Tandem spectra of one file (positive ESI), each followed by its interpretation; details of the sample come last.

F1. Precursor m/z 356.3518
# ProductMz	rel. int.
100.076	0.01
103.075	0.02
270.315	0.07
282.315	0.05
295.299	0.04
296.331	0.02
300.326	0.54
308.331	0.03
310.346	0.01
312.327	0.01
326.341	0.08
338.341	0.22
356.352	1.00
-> Likely formula C22H45NO2 ([M+H]+, ion C22H46NO2+). (p = 0.90). Observed at 35.4 min.
Peak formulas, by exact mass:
356.352 = C22H46NO2+ precursor
338.341 = C22H44NO+ (H2O lost)
326.341 = C21H44NO+ (CH2O lost)
308.331 = C21H42N+ (CH4O2 lost)
300.326 = C19H42NO+ (C3H4O lost)
295.299 = C20H39O+ (C2H7NO lost)
282.315 = C19H40N+ (C3H6O2 lost)
270.315 = C18H40N+ (C4H6O2 lost)

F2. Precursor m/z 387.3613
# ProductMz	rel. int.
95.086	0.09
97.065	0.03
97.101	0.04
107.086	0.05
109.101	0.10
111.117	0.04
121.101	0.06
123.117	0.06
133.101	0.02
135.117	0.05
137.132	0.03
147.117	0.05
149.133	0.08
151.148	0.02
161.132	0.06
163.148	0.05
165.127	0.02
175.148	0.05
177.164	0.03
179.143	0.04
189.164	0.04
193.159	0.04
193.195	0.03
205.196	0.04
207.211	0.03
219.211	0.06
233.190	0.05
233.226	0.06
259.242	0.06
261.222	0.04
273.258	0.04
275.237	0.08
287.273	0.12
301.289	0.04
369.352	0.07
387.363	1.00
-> The ion is C27H47O+. Class: Steroids and steroid derivatives. (p = 1.00). Observed at 36.9 min.
Peak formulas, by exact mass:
387.363 = C27H47O+ precursor
369.352 = C27H45+ (H2O lost)
301.289 = C22H37+ (C5H10O lost)
287.273 = C21H35+ (C6H12O lost)
275.237 = C19H31O+ (C8H16 lost)
273.258 = C20H33+ (C7H14O lost)
261.222 = C18H29O+ (C9H18 lost)
259.242 = C19H31+ (C8H16O lost)
233.226 = C17H29+ (C10H18O lost)
233.190 = C16H25O+ (C11H22 lost)
219.211 = C16H27+ (C11H20O lost)
207.211 = C15H27+ (C12H20O lost)
205.196 = C15H25+ (C12H22O lost)
193.195 = C14H25+ (C13H22O lost)
193.159 = C13H21O+ (C14H26 lost)
189.164 = C14H21+ (C13H26O lost)
179.143 = C12H19O+
177.164 = C13H21+
175.148 = C13H19+
165.127 = C11H17O+
163.148 = C12H19+
161.132 = C12H17+
151.148 = C11H19+
149.133 = C11H17+
147.117 = C11H15+
137.132 = C10H17+
135.117 = C10H15+
133.101 = C10H13+
123.117 = C9H15+
121.101 = C9H13+
111.117 = C8H15+
109.101 = C8H13+
107.086 = C8H11+
97.101 = C7H13+
97.065 = C6H9O+
95.086 = C7H11+

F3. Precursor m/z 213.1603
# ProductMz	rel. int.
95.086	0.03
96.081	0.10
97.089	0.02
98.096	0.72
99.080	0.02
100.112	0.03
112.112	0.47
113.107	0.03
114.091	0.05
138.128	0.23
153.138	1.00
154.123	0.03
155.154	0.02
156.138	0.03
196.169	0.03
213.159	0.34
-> Likely formula C11H20N2O2 ([M+H]+, ion C11H21N2O2+). (p = 0.90). Observed at 35.5 min.
Peak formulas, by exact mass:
213.159 = C11H21N2O2+ precursor
153.138 = C9H17N2+ (C2H4O2 lost)
138.128 = C9H16N+ (C2H5NO2 lost)
114.091 = C6H12NO+ (C5H9NO lost)
112.112 = C7H14N+ (C4H7NO2 lost)
98.096 = C6H12N+ (C5H9NO2 lost)
96.081 = C6H10N+ (C5H11NO2 lost)

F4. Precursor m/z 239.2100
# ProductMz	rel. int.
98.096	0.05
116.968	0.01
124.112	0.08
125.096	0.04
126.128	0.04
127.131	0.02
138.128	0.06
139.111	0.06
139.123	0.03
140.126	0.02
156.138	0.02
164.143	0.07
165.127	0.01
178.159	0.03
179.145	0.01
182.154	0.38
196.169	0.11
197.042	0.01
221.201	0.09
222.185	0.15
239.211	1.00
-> The ion is C14H27N2O+. (p = 0.95). Observed at 37.3 min.
Peak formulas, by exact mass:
239.211 = C14H27N2O+ precursor
222.185 = C14H24NO+ (NH3 lost)
221.201 = C14H25N2+ (H2O lost)
196.169 = C12H22NO+ (C2H5N lost)
182.154 = C11H20NO+ (C3H7N lost)
178.159 = C12H20N+ (C2H7NO lost)
164.143 = C11H18N+ (C3H9NO lost)
156.138 = C9H18NO+ (C5H9N lost)
139.123 = C8H15N2+ (C6H12O lost)
139.111 = C9H15O+ (C5H12N2 lost)
138.128 = C9H16N+ (C5H11NO lost)
126.128 = C8H16N+ (C6H11NO lost)
125.096 = C8H13O+ (C6H14N2 lost)
124.112 = C8H14N+ (C6H13NO lost)
98.096 = C6H12N+ (C8H15NO lost)

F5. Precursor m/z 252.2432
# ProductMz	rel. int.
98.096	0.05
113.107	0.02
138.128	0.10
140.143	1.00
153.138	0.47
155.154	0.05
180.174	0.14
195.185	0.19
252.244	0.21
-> Likely formula C15H29N3 ([M+H]+, ion C15H30N3+). (p = 0.98). Observed at 35.6 min.
Peak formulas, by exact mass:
252.244 = C15H30N3+ precursor
195.185 = C12H23N2+ (C3H7N lost)
180.174 = C12H22N+ (C3H8N2 lost)
155.154 = C9H19N2+ (C6H11N lost)
153.138 = C9H17N2+ (C6H13N lost)
140.143 = C9H18N+ (C6H12N2 lost)
138.128 = C9H16N+ (C6H14N2 lost)
98.096 = C6H12N+ (C9H18N2 lost)

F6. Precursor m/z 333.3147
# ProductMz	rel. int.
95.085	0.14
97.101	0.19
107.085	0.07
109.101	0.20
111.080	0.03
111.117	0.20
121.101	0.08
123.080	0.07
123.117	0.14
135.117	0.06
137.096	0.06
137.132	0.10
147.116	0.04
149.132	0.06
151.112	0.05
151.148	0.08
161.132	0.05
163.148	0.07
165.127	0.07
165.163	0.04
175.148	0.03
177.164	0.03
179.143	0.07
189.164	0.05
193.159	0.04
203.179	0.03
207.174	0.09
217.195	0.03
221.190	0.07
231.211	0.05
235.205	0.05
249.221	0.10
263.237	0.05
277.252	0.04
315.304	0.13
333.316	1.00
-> The ion is C23H41O+. (p = 0.99). Observed at 35.7 min.
Peak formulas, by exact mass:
333.316 = C23H41O+ precursor
315.304 = C23H39+ (H2O lost)
277.252 = C19H33O+ (C4H8 lost)
263.237 = C18H31O+ (C5H10 lost)
249.221 = C17H29O+ (C6H12 lost)
235.205 = C16H27O+ (C7H14 lost)
231.211 = C17H27+ (C6H14O lost)
221.190 = C15H25O+ (C8H16 lost)
217.195 = C16H25+ (C7H16O lost)
207.174 = C14H23O+ (C9H18 lost)
203.179 = C15H23+ (C8H18O lost)
193.159 = C13H21O+ (C10H20 lost)
189.164 = C14H21+ (C9H20O lost)
179.143 = C12H19O+ (C11H22 lost)
177.164 = C13H21+ (C10H20O lost)
175.148 = C13H19+ (C10H22O lost)
165.163 = C12H21+ (C11H20O lost)
165.127 = C11H17O+ (C12H24 lost)
163.148 = C12H19+ (C11H22O lost)
161.132 = C12H17+ (C11H24O lost)
151.148 = C11H19+ (C12H22O lost)
151.112 = C10H15O+ (C13H26 lost)
149.132 = C11H17+ (C12H24O lost)
147.116 = C11H15+ (C12H26O lost)
137.132 = C10H17+ (C13H24O lost)
137.096 = C9H13O+ (C14H28 lost)
135.117 = C10H15+ (C13H26O lost)
123.117 = C9H15+
123.080 = C8H11O+
121.101 = C9H13+
111.117 = C8H15+
111.080 = C7H11O+
109.101 = C8H13+
107.085 = C8H11+
97.101 = C7H13+
95.085 = C7H11+

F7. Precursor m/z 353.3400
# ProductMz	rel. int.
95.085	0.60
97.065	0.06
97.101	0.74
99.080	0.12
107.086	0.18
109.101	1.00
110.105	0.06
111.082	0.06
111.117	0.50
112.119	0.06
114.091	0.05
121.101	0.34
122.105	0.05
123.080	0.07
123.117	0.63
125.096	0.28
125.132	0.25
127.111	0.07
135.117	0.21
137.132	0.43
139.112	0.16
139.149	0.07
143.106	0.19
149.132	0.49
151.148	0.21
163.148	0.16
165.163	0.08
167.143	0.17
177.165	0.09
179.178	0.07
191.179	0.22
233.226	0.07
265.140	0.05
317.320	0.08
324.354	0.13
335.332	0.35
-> Likely formula C23H44O2 ([M+H]+, ion C23H45O2+). (p = 0.90). Observed at 37.1 min.
Peak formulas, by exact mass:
335.332 = C23H43O+ (H2O lost)
317.320 = C23H41+ (2 H2O lost)
191.179 = C14H23+ (C9H22O2 lost)
167.143 = C11H19O+ (C12H26O lost)
165.163 = C12H21+ (C11H24O2 lost)
163.148 = C12H19+ (C11H26O2 lost)
151.148 = C11H19+
149.132 = C11H17+
143.106 = C8H15O2+
139.149 = C10H19+
139.112 = C9H15O+
137.132 = C10H17+
135.117 = C10H15+
127.111 = C8H15O+
125.132 = C9H17+
125.096 = C8H13O+
123.117 = C9H15+
123.080 = C8H11O+
121.101 = C9H13+
111.117 = C8H15+
109.101 = C8H13+
107.086 = C8H11+
99.080 = C6H11O+
97.101 = C7H13+
97.065 = C6H9O+
95.085 = C7H11+

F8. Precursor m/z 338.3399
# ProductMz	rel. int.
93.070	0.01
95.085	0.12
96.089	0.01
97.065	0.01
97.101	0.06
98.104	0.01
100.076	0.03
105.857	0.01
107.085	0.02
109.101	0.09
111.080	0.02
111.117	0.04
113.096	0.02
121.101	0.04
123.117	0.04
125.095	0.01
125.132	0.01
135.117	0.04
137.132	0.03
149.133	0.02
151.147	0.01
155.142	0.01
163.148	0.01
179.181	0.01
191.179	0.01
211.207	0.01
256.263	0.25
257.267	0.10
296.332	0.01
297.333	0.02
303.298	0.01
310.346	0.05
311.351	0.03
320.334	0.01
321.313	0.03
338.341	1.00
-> Likely formula C22H43NO ([M+H]+, ion C22H44NO+). (p = 0.99). Observed at 35.8 min.
Peak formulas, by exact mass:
338.341 = C22H44NO+ precursor
321.313 = C22H41O+ (NH3 lost)
310.346 = C21H44N+ (CO lost)
256.263 = C16H34NO+ (C6H10 lost)
211.207 = C14H27O+ (C8H17N lost)
163.148 = C12H19+ (C10H25NO lost)
151.147 = C11H19+ (C11H25NO lost)
149.133 = C11H17+ (C11H27NO lost)
137.132 = C10H17+
135.117 = C10H15+
125.132 = C9H17+
123.117 = C9H15+
121.101 = C9H13+
113.096 = C7H13O+
111.117 = C8H15+
111.080 = C7H11O+
109.101 = C8H13+
107.085 = C8H11+
100.076 = C5H10NO+
97.101 = C7H13+
97.065 = C6H9O+
95.085 = C7H11+
93.070 = C7H9+

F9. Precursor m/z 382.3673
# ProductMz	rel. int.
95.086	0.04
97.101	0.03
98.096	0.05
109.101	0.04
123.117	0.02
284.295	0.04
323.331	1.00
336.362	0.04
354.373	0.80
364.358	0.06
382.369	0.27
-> Likely formula C24H47NO2 ([M+H]+, ion C24H48NO2+). (p = 0.76). Observed at 36.4 min.
Peak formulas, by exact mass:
382.369 = C24H48NO2+ precursor
364.358 = C24H46NO+ (H2O lost)
354.373 = C23H48NO+ (CO lost)
323.331 = C22H43O+ (C2H5NO lost)
98.096 = C6H12N+
95.086 = C7H11+

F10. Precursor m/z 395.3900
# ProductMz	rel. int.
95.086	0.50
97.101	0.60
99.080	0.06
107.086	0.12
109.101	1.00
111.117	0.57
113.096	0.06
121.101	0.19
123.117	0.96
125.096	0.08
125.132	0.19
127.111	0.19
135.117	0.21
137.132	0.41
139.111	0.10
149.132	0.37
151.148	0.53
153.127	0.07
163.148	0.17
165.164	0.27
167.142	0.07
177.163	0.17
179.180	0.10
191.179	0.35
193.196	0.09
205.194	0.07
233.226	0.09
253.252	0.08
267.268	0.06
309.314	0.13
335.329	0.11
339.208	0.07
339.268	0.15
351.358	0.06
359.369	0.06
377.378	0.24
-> Likely formula C26H50O2 ([M+H]+, ion C26H51O2+). (p = 0.81). Observed at 37.4 min.
Peak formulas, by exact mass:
377.378 = C26H49O+ (H2O lost)
359.369 = C26H47+ (2 H2O lost)
335.329 = C23H43O+ (C3H8O lost)
309.314 = C21H41O+ (C5H10O lost)
267.268 = C18H35O+ (C8H16O lost)
253.252 = C17H33O+ (C9H18O lost)
205.194 = C15H25+ (C11H26O2 lost)
193.196 = C14H25+
191.179 = C14H23+
179.180 = C13H23+
177.163 = C13H21+
167.142 = C11H19O+
165.164 = C12H21+
163.148 = C12H19+
153.127 = C10H17O+
151.148 = C11H19+
149.132 = C11H17+
139.111 = C9H15O+
137.132 = C10H17+
135.117 = C10H15+
127.111 = C8H15O+
125.132 = C9H17+
125.096 = C8H13O+
123.117 = C9H15+
121.101 = C9H13+
113.096 = C7H13O+
111.117 = C8H15+
109.101 = C8H13+
107.086 = C8H11+
99.080 = C6H11O+
97.101 = C7H13+
95.086 = C7H11+

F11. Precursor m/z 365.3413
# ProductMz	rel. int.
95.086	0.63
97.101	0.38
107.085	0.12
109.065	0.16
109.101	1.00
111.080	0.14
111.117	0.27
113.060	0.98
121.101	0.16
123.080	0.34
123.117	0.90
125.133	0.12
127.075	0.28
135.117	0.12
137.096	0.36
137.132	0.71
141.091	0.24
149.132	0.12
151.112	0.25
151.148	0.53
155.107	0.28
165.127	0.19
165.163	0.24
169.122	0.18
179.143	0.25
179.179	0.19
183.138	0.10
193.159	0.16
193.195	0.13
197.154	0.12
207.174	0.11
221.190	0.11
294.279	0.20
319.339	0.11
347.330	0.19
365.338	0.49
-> The ion is C24H45O2+. (p = 0.96). Observed at 37.1 min.
Peak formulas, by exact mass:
365.338 = C24H45O2+ precursor
347.330 = C24H43O+ (H2O lost)
221.190 = C15H25O+ (C9H20O lost)
207.174 = C14H23O+ (C10H22O lost)
197.154 = C12H21O2+ (C12H24 lost)
193.195 = C14H25+ (C10H20O2 lost)
193.159 = C13H21O+ (C11H24O lost)
183.138 = C11H19O2+ (C13H26 lost)
179.179 = C13H23+ (C11H22O2 lost)
179.143 = C12H19O+ (C12H26O lost)
169.122 = C10H17O2+ (C14H28 lost)
165.163 = C12H21+
165.127 = C11H17O+
155.107 = C9H15O2+
151.148 = C11H19+
151.112 = C10H15O+
149.132 = C11H17+
141.091 = C8H13O2+
137.132 = C10H17+
137.096 = C9H13O+
135.117 = C10H15+
127.075 = C7H11O2+
125.133 = C9H17+
123.117 = C9H15+
123.080 = C8H11O+
121.101 = C9H13+
113.060 = C6H9O2+
111.117 = C8H15+
111.080 = C7H11O+
109.101 = C8H13+
109.065 = C7H9O+
107.085 = C8H11+
97.101 = C7H13+
95.086 = C7H11+

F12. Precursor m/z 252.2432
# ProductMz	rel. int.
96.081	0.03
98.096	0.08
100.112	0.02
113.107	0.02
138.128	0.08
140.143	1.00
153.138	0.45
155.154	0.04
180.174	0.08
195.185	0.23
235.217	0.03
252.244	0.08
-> Likely formula C15H29N3 ([M+H]+, ion C15H30N3+). (p = 0.98). Observed at 36.6 min.
Peak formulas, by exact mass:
252.244 = C15H30N3+ precursor
195.185 = C12H23N2+ (C3H7N lost)
180.174 = C12H22N+ (C3H8N2 lost)
155.154 = C9H19N2+ (C6H11N lost)
153.138 = C9H17N2+ (C6H13N lost)
140.143 = C9H18N+ (C6H12N2 lost)
138.128 = C9H16N+ (C6H14N2 lost)
98.096 = C6H12N+ (C9H18N2 lost)

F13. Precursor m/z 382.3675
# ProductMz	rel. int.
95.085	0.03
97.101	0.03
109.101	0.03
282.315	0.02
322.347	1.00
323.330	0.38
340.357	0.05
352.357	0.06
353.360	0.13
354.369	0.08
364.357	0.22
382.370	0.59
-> Likely formula C24H47NO2 ([M+H]+, ion C24H48NO2+). (p = 0.94). Observed at 37.4 min.
Peak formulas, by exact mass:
382.370 = C24H48NO2+ precursor
364.357 = C24H46NO+ (H2O lost)
352.357 = C23H46NO+ (CH2O lost)
340.357 = C22H46NO+ (C2H2O lost)
323.330 = C22H43O+ (C2H5NO lost)
322.347 = C22H44N+ (C2H4O2 lost)

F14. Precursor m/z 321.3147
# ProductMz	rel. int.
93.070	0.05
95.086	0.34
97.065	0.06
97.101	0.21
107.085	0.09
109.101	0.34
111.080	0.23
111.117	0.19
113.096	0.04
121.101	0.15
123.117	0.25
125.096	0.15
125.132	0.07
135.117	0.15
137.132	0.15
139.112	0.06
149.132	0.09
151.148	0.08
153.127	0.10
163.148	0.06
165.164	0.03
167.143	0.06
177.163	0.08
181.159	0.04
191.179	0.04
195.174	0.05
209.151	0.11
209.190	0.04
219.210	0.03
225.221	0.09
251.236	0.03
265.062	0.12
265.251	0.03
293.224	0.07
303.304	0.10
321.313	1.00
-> The ion is C22H41O+. (p = 0.98). Observed at 35.3 min.
Peak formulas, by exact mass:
321.313 = C22H41O+ precursor
303.304 = C22H39+ (H2O lost)
265.251 = C18H33O+ (C4H8 lost)
251.236 = C17H31O+ (C5H10 lost)
225.221 = C15H29O+ (C7H12 lost)
219.210 = C16H27+ (C6H14O lost)
209.190 = C14H25O+ (C8H16 lost)
195.174 = C13H23O+ (C9H18 lost)
191.179 = C14H23+ (C8H18O lost)
181.159 = C12H21O+ (C10H20 lost)
177.163 = C13H21+ (C9H20O lost)
167.143 = C11H19O+ (C11H22 lost)
165.164 = C12H21+ (C10H20O lost)
163.148 = C12H19+ (C10H22O lost)
153.127 = C10H17O+ (C12H24 lost)
151.148 = C11H19+ (C11H22O lost)
149.132 = C11H17+ (C11H24O lost)
139.112 = C9H15O+ (C13H26 lost)
137.132 = C10H17+ (C12H24O lost)
135.117 = C10H15+ (C12H26O lost)
125.132 = C9H17+ (C13H24O lost)
125.096 = C8H13O+ (C14H28 lost)
123.117 = C9H15+ (C13H26O lost)
121.101 = C9H13+
113.096 = C7H13O+
111.117 = C8H15+
111.080 = C7H11O+
109.101 = C8H13+
107.085 = C8H11+
97.101 = C7H13+
97.065 = C6H9O+
95.086 = C7H11+
93.070 = C7H9+

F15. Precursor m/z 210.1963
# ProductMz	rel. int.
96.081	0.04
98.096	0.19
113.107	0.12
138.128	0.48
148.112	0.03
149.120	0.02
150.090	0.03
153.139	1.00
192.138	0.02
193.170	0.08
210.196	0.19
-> Likely formula C12H23N3 ([M+H]+, ion C12H24N3+). (p = 0.85). Observed at 36.8 min.
Peak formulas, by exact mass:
210.196 = C12H24N3+ precursor
193.170 = C12H21N2+ (NH3 lost)
153.139 = C9H17N2+ (C3H7N lost)
138.128 = C9H16N+ (C3H8N2 lost)
113.107 = C6H13N2+ (C6H11N lost)
98.096 = C6H12N+ (C6H12N2 lost)
96.081 = C6H10N+ (C6H14N2 lost)

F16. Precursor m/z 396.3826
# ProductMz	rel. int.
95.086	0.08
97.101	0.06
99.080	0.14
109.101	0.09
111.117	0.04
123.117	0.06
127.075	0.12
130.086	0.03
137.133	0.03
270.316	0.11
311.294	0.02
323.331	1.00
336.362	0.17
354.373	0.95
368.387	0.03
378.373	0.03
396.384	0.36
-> Likely formula C25H49NO2 ([M+H]+, ion C25H50NO2+). (p = 0.79). Observed at 37.4 min.
Peak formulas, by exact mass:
396.384 = C25H50NO2+ precursor
354.373 = C23H48NO+ (C2H2O lost)
336.362 = C23H46N+ (C2H4O2 lost)
323.331 = C22H43O+ (C3H7NO lost)
270.316 = C18H40N+ (C7H10O2 lost)
127.075 = C7H11O2+
123.117 = C9H15+
111.117 = C8H15+
109.101 = C8H13+
99.080 = C6H11O+
97.101 = C7H13+
95.086 = C7H11+

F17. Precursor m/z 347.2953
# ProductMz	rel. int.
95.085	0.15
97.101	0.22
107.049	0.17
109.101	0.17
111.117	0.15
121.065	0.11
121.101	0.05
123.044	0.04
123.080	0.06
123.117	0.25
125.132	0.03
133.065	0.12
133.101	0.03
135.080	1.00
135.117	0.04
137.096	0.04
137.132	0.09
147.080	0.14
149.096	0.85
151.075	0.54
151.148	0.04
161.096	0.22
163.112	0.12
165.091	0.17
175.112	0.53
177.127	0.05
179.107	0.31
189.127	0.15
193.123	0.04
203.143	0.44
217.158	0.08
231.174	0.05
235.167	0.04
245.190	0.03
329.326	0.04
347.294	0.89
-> The ion is C23H39O2+. (p = 0.93). Observed at 35.5 min.
Peak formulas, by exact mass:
347.294 = C23H39O2+ precursor
231.174 = C16H23O+ (C7H16O lost)
217.158 = C15H21O+ (C8H18O lost)
203.143 = C14H19O+ (C9H20O lost)
193.123 = C12H17O2+ (C11H22 lost)
189.127 = C13H17O+ (C10H22O lost)
179.107 = C11H15O2+ (C12H24 lost)
177.127 = C12H17O+ (C11H22O lost)
175.112 = C12H15O+ (C11H24O lost)
165.091 = C10H13O2+ (C13H26 lost)
163.112 = C11H15O+ (C12H24O lost)
161.096 = C11H13O+ (C12H26O lost)
151.148 = C11H19+ (C12H20O2 lost)
151.075 = C9H11O2+ (C14H28 lost)
149.096 = C10H13O+ (C13H26O lost)
147.080 = C10H11O+
137.132 = C10H17+
137.096 = C9H13O+
135.080 = C9H11O+
133.065 = C9H9O+
123.117 = C9H15+
123.080 = C8H11O+
123.044 = C7H7O2+
121.101 = C9H13+
121.065 = C8H9O+
111.117 = C8H15+
109.101 = C8H13+
107.049 = C7H7O+
97.101 = C7H13+
95.085 = C7H11+

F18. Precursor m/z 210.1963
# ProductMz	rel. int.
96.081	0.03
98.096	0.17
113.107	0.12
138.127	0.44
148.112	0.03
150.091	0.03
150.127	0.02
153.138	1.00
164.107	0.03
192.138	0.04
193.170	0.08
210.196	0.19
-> Likely formula C12H23N3 ([M+H]+, ion C12H24N3+). (p = 0.85). Observed at 35.7 min.
Peak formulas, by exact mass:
210.196 = C12H24N3+ precursor
193.170 = C12H21N2+ (NH3 lost)
153.138 = C9H17N2+ (C3H7N lost)
138.127 = C9H16N+ (C3H8N2 lost)
113.107 = C6H13N2+ (C6H11N lost)
98.096 = C6H12N+ (C6H12N2 lost)

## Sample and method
Organism: Homo sapiens
Mass spectrometer: LTQ Orbitrap Velos
Time: 36 h
Treatment: mock infection
Material: primary human airway epithelial cells
Method: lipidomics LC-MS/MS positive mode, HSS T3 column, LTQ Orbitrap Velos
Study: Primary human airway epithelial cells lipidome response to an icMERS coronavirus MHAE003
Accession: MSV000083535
